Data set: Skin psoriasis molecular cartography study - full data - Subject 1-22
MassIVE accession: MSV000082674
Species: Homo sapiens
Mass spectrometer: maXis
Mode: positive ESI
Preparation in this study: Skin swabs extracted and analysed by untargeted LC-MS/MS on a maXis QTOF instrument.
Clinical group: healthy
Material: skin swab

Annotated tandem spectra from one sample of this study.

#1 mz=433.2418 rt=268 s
strong (>30%): 415.2335 [C21H35O8+ (loss of H2O)] 227.1260 [C12H19O4+] 245.1367 [C12H21O5+]
medium (5-30%): 397.2195 [C21H33O7+ (loss of 2 H2O)] 189.1114 [C9H17O4+] 416.2376 228.1306 433.2460 125.0957 [C8H13O+] 417.2398 431.2391 171.1025 [C9H15O3+]
weak (<5%): 246.1415 97.0982 229.1176 231.1363 123.0810 305.1665 167.1082 319.0551 245.0687 398.2357 197.1187 230.1273 233.1227 190.1137 183.1403 277.1684
Interpretation: Ion formula probably C21H37O9+.

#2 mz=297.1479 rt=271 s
strong (>30%): 107.0486 [C7H7O+]
medium (5-30%): 133.0640 [C9H9O+] 261.1458 194.1259 257.2441 278.1755 295.3352 297.1505 [C19H21O3+ precursor] 121.0982 193.1195 179.9827 235.1668 265.1416 195.1692 279.1601 189.1233 259.1966 267.1579 99.0513 225.1273 [C16H17O+ (loss of C3H4O2)] 87.0406
weak (<5%): 108.0483 249.1796 213.1423 141.1633 277.1319 295.1451 295.2626
Interpretation: Likely formula C19H20O3 ([M+H]+, ion C19H21O3+). (p = 0.92).
Candidates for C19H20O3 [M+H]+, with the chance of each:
Platyphyllenone, O=C(C=CCCc1ccc(O)cc1)CCc1ccc(O)cc1 (22%)
not listed (78%)

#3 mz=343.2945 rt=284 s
strong (>30%): 240.2321 [C15H30NO+]
medium (5-30%): 241.2361 343.2940 [C19H39N2O3+ precursor]
Interpretation: Ion formula C19H39N2O3+; adduct and structure open. Likely class: Carboxylic acids and derivatives. (p = 1.00)

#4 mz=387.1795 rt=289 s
strong (>30%): 105.0698 [C8H9+]
medium (5-30%): 387.1805 [C22H27O6+ precursor] 121.0654 [C8H9O+] 106.0720 267.1224 [C14H19O5+] 147.0654 [C6H11O4+]
weak (<5%): 122.0663 129.0513 119.0501
Interpretation: Likely formula C22H26O6 ([M+H]+, ion C22H27O6+). (p = 0.90).
Candidates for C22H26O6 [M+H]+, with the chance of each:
Cc1ccc(C2OC3COC(c4ccc(C)cc4)OC3C(C(O)CO)O2)cc1 (51%)
Cc1ccc(C2OCC(C3OC(c4ccc(C)cc4)OC3C(O)CO)O2)cc1 (5%)
Cc1ccc(C2OCC(C(O)C(O)C3COC(c4ccc(C)cc4)O3)O2)cc1 (4%)
not listed (40%)

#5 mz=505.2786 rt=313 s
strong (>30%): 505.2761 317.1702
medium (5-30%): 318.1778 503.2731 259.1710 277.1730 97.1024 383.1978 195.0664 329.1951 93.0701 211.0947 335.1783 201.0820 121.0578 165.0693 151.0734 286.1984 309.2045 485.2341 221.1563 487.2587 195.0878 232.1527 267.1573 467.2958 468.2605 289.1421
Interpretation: No confident match or formula.
